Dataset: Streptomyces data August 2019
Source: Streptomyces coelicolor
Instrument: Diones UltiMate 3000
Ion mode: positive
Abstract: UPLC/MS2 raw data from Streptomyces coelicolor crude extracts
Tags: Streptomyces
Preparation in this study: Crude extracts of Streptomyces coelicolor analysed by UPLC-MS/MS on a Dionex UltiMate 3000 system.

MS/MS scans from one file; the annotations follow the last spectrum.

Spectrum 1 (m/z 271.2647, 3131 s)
strong (>30%): 271.2632 [precursor] 57.0710 [C4H9+] 103.0760 [C5H11O2+] 71.0865 [C5H11+] 117.0914 [C6H13O2+]
medium (5-30%): 85.1020 [C6H13+] 69.0710 [C5H9+] 83.0864 [C6H11+] 97.1019 [C7H13+] 95.0863 [C7H11+] 55.0552 [C4H7+] 81.0707 [C6H9+] 121.1019 [C9H13+]
weak (<5%): 107.0861 [C8H11+] 73.0656 [C4H9O+] 109.1018 [C8H13+] 59.0501 [C3H7O+] 97.0656 [C6H9O+] 131.1072 [C7H15O2+] 71.0502 [C4H7O+] 111.1173 [C8H15+] 93.0709 [C7H9+] 111.0810 [C7H11O+] 125.0965 [C8H13O+] 123.1180 [C9H15+]
Spectrum 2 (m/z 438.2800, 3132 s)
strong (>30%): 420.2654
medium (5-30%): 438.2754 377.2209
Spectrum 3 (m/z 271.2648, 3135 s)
strong (>30%): 271.2633 [precursor] 57.0710 [C4H9+] 103.0760 [C5H11O2+] 71.0865 [C5H11+]
medium (5-30%): 83.0863 [C6H11+] 69.0709 [C5H9+] 117.0916 [C6H13O2+] 85.1021 [C6H13+] 97.1019 [C7H13+] 55.0553 [C4H7+] 81.0708 [C6H9+] 121.1018 [C9H13+]
weak (<5%): 107.0862 [C8H11+] 95.0860 [C7H11+] 111.0807 [C7H11O+] 135.1171 [C10H15+] 131.1071 [C7H15O2+] 59.0503 [C3H7O+] 97.0654 [C6H9O+] 111.1174 [C8H15+] 71.0501 [C4H7O+] 89.0601 125.0962 [C8H13O+] 139.1119 [C9H15O+] 121.0658 73.0660 [C4H9O+] 115.0757 [C6H11O2+] 159.1388 [C9H19O2+] 74.9536
Spectrum 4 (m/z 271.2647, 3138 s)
strong (>30%): 271.2632 [precursor] 57.0710 [C4H9+] 103.0760 [C5H11O2+] 71.0865 [C5H11+]
medium (5-30%): 117.0914 [C6H13O2+] 69.0709 [C5H9+] 83.0864 [C6H11+] 85.1018 [C6H13+] 97.1019 [C7H13+] 55.0553 [C4H7+] 81.0707 [C6H9+] 109.1020 [C8H13+] 95.0863 [C7H11+] 111.1175 [C8H15+]
weak (<5%): 97.0657 [C6H9O+] 111.0808 [C7H11O+] 59.0501 [C3H7O+] 131.1071 [C7H15O2+] 149.1323 125.0966 [C8H13O+] 135.1171 [C10H15+] 241.7838
Spectrum 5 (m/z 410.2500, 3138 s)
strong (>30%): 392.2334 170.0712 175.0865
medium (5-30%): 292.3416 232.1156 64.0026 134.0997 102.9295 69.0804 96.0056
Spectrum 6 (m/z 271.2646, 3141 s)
strong (>30%): 271.2632 [precursor] 57.0710 [C4H9+] 103.0760 [C5H11O2+] 71.0865 [C5H11+]
medium (5-30%): 117.0915 [C6H13O2+] 83.0863 [C6H11+] 85.1019 [C6H13+] 69.0710 [C5H9+] 97.1017 [C7H13+] 55.0553 [C4H7+] 89.0603 121.1015 [C9H13+]
weak (<5%): 95.0861 [C7H11+] 97.0653 [C6H9O+] 81.0708 [C6H9+] 109.1014 [C8H13+] 131.1069 [C7H15O2+] 73.0657 [C4H9O+] 125.0962 [C8H13O+] 111.0809 [C7H11O+] 107.0861 [C8H11+] 111.1173 [C8H15+] 135.1167 [C10H15+] 115.0757 [C6H11O2+] 67.0551 [C5H7+] 79.0547 [C6H7+] 59.0501 [C3H7O+] 145.1225 [C8H17O2+]
Spectrum 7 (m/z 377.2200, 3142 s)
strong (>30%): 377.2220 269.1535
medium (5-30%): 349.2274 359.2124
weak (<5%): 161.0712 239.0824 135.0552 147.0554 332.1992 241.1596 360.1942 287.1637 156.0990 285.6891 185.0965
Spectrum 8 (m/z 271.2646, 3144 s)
strong (>30%): 271.2633 [precursor] 57.0710 [C4H9+] 103.0759 [C5H11O2+] 71.0865 [C5H11+]
medium (5-30%): 83.0864 [C6H11+] 69.0708 [C5H9+] 85.1021 [C6H13+] 117.0915 [C6H13O2+] 55.0553 [C4H7+] 95.0861 [C7H11+] 97.1019 [C7H13+] 81.0706 [C6H9+]
weak (<5%): 89.0606 131.1072 [C7H15O2+] 109.1015 [C8H13+] 97.0656 [C6H9O+] 121.1015 [C9H13+] 107.0860 [C8H11+] 111.0811 [C7H11O+] 135.1169 [C10H15+] 125.0962 [C8H13O+] 59.0501 [C3H7O+] 263.8179 139.1120 [C9H15O+] 93.0711 [C7H9+] 149.1330 [C11H17+] 83.0497 [C5H7O+] 219.2108 73.0657 [C4H9O+] 123.8862 83.9025 74.0929
Spectrum 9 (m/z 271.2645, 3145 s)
strong (>30%): 271.2632 [precursor] 57.0710 [C4H9+] 103.0760 [C5H11O2+]
medium (5-30%): 71.0865 [C5H11+] 117.0914 [C6H13O2+] 69.0709 [C5H9+] 83.0863 [C6H11+] 85.1022 [C6H13+] 55.0552 [C4H7+] 97.1018 [C7H13+] 95.0862 [C7H11+] 131.1071 [C7H15O2+]
weak (<5%): 73.0656 [C4H9O+] 59.0501 [C3H7O+] 107.0862 [C8H11+] 97.0657 [C6H9O+] 121.1019 [C9H13+] 81.0708 [C6H9+] 109.1015 [C8H13+] 139.1122 [C9H15O+] 111.0813 [C7H11O+] 149.1321 135.1171 [C10H15+] 125.0967 [C8H13O+] 89.0605 71.0501 [C4H7O+]
Spectrum 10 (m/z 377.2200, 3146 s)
strong (>30%): 377.2222 [precursor] 269.1533 [C16H19N3O+•]
medium (5-30%): 359.2110 [C19H27N4O3+ (H2O lost)] 349.2261 [C18H29N4O3+ (CO lost)] 161.0714 [C9H9N2O+]
weak (<5%): 360.1960 287.1642 241.1592 [C17H21O+] 147.0555 [C8H7N2O+] 203.1683 332.2045 239.0825 267.1504 [C17H19N2O+] 85.8667 302.8378 213.9440
Spectrum 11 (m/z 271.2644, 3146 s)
strong (>30%): 271.2632 [precursor] 57.0710 [C4H9+] 103.0760 [C5H11O2+]
medium (5-30%): 71.0865 [C5H11+] 69.0708 [C5H9+] 117.0918 [C6H13O2+] 83.0864 [C6H11+] 97.1020 [C7H13+] 85.1018 [C6H13+] 55.0553 [C4H7+] 95.0860 [C7H11+] 89.0604 131.1070 [C7H15O2+]
weak (<5%): 81.0708 [C6H9+] 73.0657 [C4H9O+] 59.0502 [C3H7O+] 109.1015 [C8H13+] 97.0654 [C6H9O+] 121.1016 [C9H13+] 135.1173 [C10H15+] 111.0808 [C7H11O+] 101.0602 [C5H9O2+] 159.1376 71.0503 [C4H7O+] 125.0963 [C8H13O+] 111.1179 [C8H15+]
Spectrum 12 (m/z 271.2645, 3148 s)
strong (>30%): 271.2632 [precursor] 57.0710 [C4H9+] 103.0760 [C5H11O2+] 71.0865 [C5H11+]
medium (5-30%): 83.0864 [C6H11+] 117.0913 [C6H13O2+] 69.0709 [C5H9+] 97.1017 [C7H13+] 85.1020 [C6H13+] 95.0863 [C7H11+] 55.0553 [C4H7+] 81.0707 [C6H9+]
weak (<5%): 111.0811 [C7H11O+] 97.0656 [C6H9O+] 109.1016 [C8H13+] 131.1069 [C7H15O2+] 135.1169 [C10H15+] 89.0606 121.1017 [C9H13+] 73.0658 [C4H9O+] 139.1112 101.0603 [C5H9O2+] 153.1272 107.0860 [C8H11+] 149.1323 121.0651 67.0554 [C5H7+]
Spectrum 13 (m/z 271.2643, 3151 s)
strong (>30%): 271.2634 [precursor] 57.0709 [C4H9+] 103.0759 [C5H11O2+] 71.0864 [C5H11+]
medium (5-30%): 69.0708 [C5H9+] 117.0915 [C6H13O2+] 85.1021 [C6H13+] 83.0865 [C6H11+] 55.0555 [C4H7+] 97.1022 [C7H13+] 95.0866 [C7H11+] 135.1176 [C10H15+] 73.0657 [C4H9O+] 97.0657 [C6H9O+] 125.0968 [C8H13O+] 131.1075 [C7H15O2+] 81.0711 [C6H9+]
weak (<5%): 89.0609 121.1018 [C9H13+] 139.1129 [C9H15O+] 83.0503 [C5H7O+] 149.1336 [C11H17+] 115.0759 [C6H11O2+] 93.0706 [C7H9+] 101.0608 [C5H9O2+] 67.0554 [C5H7+] 111.0822 107.0866 [C8H11+] 123.1176 [C9H15+] 71.0501 [C4H7O+] 75.9548
Spectrum 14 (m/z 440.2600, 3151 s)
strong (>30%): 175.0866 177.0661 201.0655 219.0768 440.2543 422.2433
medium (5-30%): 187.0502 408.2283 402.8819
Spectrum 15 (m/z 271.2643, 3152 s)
strong (>30%): 271.2632 [precursor] 57.0710 [C4H9+] 103.0760 [C5H11O2+] 71.0865 [C5H11+]
medium (5-30%): 117.0915 [C6H13O2+] 83.0865 [C6H11+] 69.0709 [C5H9+] 85.1020 [C6H13+] 97.1018 [C7H13+] 95.0863 [C7H11+] 81.0707 [C6H9+] 55.0554 [C4H7+] 131.1070 [C7H15O2+] 135.1172 [C10H15+] 97.0654 [C6H9O+]
weak (<5%): 111.0813 [C7H11O+] 121.1012 [C9H13+] 93.0709 [C7H9+] 89.0605 125.0966 [C8H13O+] 107.0860 [C8H11+] 67.0552 [C5H7+] 109.1017 [C8H13+] 73.0658 [C4H9O+] 71.0500 [C4H7O+] 139.1122 [C9H15O+] 59.0501 [C3H7O+] 224.9017 111.1174 [C8H15+]
Spectrum 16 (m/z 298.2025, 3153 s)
strong (>30%): 252.1966 [C15H26NO2+ (CH2O2 lost)] 140.0343 [C6H6NO3+]
medium (5-30%): 207.1748 [C14H23O+ (C2H5NO3 lost)] 189.1639 [C14H21+] 235.1699 [C15H23O2+ (CH5NO2 lost)] 280.1915 [C16H26NO3+ (H2O lost)] 262.1794 217.1583 133.1012 [C10H13+] 107.0861 [C8H11+] 81.0708 [C6H9+] 234.1841 165.0907 228.8887 97.1019 [C7H13+] 93.0707 [C7H9+]
weak (<5%): 138.8224 67.0619
Spectrum 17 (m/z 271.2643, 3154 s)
strong (>30%): 271.2633 [precursor] 57.0710 [C4H9+] 103.0760 [C5H11O2+]
medium (5-30%): 71.0864 [C5H11+] 117.0915 [C6H13O2+] 69.0708 [C5H9+] 83.0863 [C6H11+] 97.1021 [C7H13+] 85.1020 [C6H13+] 55.0553 [C4H7+] 95.0863 [C7H11+] 89.0605 81.0706 [C6H9+] 121.1014 [C9H13+] 135.1169 [C10H15+]
weak (<5%): 131.1072 [C7H15O2+] 97.0654 [C6H9O+] 109.1018 [C8H13+] 111.1173 [C8H15+] 111.0809 [C7H11O+] 73.0657 [C4H9O+] 149.1322 67.0553 [C5H7+] 59.0501 [C3H7O+] 125.0961 [C8H13O+] 71.0500 [C4H7O+] 121.0657 163.1477 115.0764 [C6H11O2+]
Spectrum 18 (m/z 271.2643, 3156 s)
strong (>30%): 271.2631 [precursor] 57.0710 [C4H9+] 103.0760 [C5H11O2+] 71.0864 [C5H11+]
medium (5-30%): 117.0915 [C6H13O2+] 69.0708 [C5H9+] 85.1020 [C6H13+] 83.0863 [C6H11+] 55.0555 [C4H7+] 97.1021 [C7H13+] 81.0710 [C6H9+] 95.0866 [C7H11+] 121.1015 [C9H13+]
weak (<5%): 111.0816 [C7H11O+] 89.0608 131.1076 [C7H15O2+] 67.0555 [C5H7+] 107.0861 [C8H11+] 73.0659 [C4H9O+] 101.0607 [C5H9O2+] 59.0504 [C3H7O+] 125.0966 [C8H13O+] 97.0658 [C6H9O+] 135.1174 [C10H15+] 149.1330 [C11H17+] 71.0502 [C4H7O+] 111.1175 [C8H15+] 83.0822 139.1120 [C9H15O+] 163.0956 224.2483 255.7899 180.0271 167.1434 109.1015 [C8H13+] 58.8872

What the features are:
1 (271.2647): C17H35O2+; most likely C17H34O2 as [M+H]+. No structure assigned. Likely class: Fatty Acyls. (p = 0.98).
Candidates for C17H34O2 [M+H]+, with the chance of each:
- Methyl hexadecanoate, CCCCCCCCCCCCCCCC(=O)OC, p=0.38
- not listed, p=0.62
2 (438.2800): Unassigned.
3 (271.2648): C17H35O2+; most likely C17H34O2 as [M+H]+. No structure assigned.
Candidates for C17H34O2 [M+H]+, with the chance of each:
- Methyl hexadecanoate, CCCCCCCCCCCCCCCC(=O)OC, p=0.38
- not listed, p=0.62
4 (271.2647): C17H35O2+; most likely C17H34O2 as [M+H]+. No structure assigned. (p = 0.97).
Candidates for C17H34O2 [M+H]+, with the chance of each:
- Methyl hexadecanoate, CCCCCCCCCCCCCCCC(=O)OC, p=0.38
- not listed, p=0.62
5 (410.2500): Unknown.
6 (271.2646): C17H35O2+; most likely C17H34O2 as [M+H]+. No structure assigned. Likely class: Fatty Acyls.
Candidates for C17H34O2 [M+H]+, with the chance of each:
- Methyl hexadecanoate, CCCCCCCCCCCCCCCC(=O)OC, p=0.38
- not listed, p=0.62
7 (377.2200): Not annotated.
8 (271.2646): C17H35O2+; most likely C17H34O2 as [M+H]+. No structure assigned. (p = 0.99).
Candidates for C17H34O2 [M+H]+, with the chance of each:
- Methyl hexadecanoate, CCCCCCCCCCCCCCCC(=O)OC, p=0.38
- not listed, p=0.62
9 (271.2645): C17H35O2+; most likely C17H34O2 as [M+H]+. No structure assigned. Likely class: Fatty Acyls. (p = 0.99).
Candidates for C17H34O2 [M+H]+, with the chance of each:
- Methyl hexadecanoate, CCCCCCCCCCCCCCCC(=O)OC, p=0.38
- not listed, p=0.62
10 (377.2200): The ion is best explained as C19H29N4O4+.
11 (271.2644): C17H35O2+; most likely C17H34O2 as [M+H]+. No structure assigned.
Candidates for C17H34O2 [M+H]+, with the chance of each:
- Methyl hexadecanoate, CCCCCCCCCCCCCCCC(=O)OC, p=0.38
- not listed, p=0.62
12 (271.2645): C17H35O2+; most likely C17H34O2 as [M+H]+. No structure assigned. Likely class: Fatty Acyls.
Candidates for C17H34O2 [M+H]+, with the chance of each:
- Methyl hexadecanoate, CCCCCCCCCCCCCCCC(=O)OC, p=0.38
- not listed, p=0.62
13 (271.2643): C17H35O2+; most likely C17H34O2 as [M+H]+. No structure assigned.
Candidates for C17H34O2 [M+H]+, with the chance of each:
- Methyl hexadecanoate, CCCCCCCCCCCCCCCC(=O)OC, p=0.38
- not listed, p=0.62
14 (440.2600): No confident match or formula.
15 (271.2643): C17H35O2+; most likely C17H34O2 as [M+H]+. No structure assigned. (p = 0.99).
Candidates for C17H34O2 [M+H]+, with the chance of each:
- Methyl hexadecanoate, CCCCCCCCCCCCCCCC(=O)OC, p=0.38
- not listed, p=0.62
16 (298.2025): Ion formula C16H28NO4+; adduct and structure open. (p = 0.98).
Candidates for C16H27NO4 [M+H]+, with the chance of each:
- CCCCCCCCCC(O)=C1C(=O)NC(CCO)C1=O, p=0.06
- CCCCCCCCCCC(=O)C12OC1C(C)(O)NC2=O, p=0.04
- not listed, p=0.90
17 (271.2643): C17H35O2+; most likely C17H34O2 as [M+H]+. No structure assigned. (p = 0.99).
Candidates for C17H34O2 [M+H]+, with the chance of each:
- Methyl hexadecanoate, CCCCCCCCCCCCCCCC(=O)OC, p=0.38
- not listed, p=0.62
18 (271.2643): C17H35O2+; most likely C17H34O2 as [M+H]+. No structure assigned. (p = 0.97).
Candidates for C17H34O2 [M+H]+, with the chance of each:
- Methyl hexadecanoate, CCCCCCCCCCCCCCCC(=O)OC, p=0.38
- not listed, p=0.62
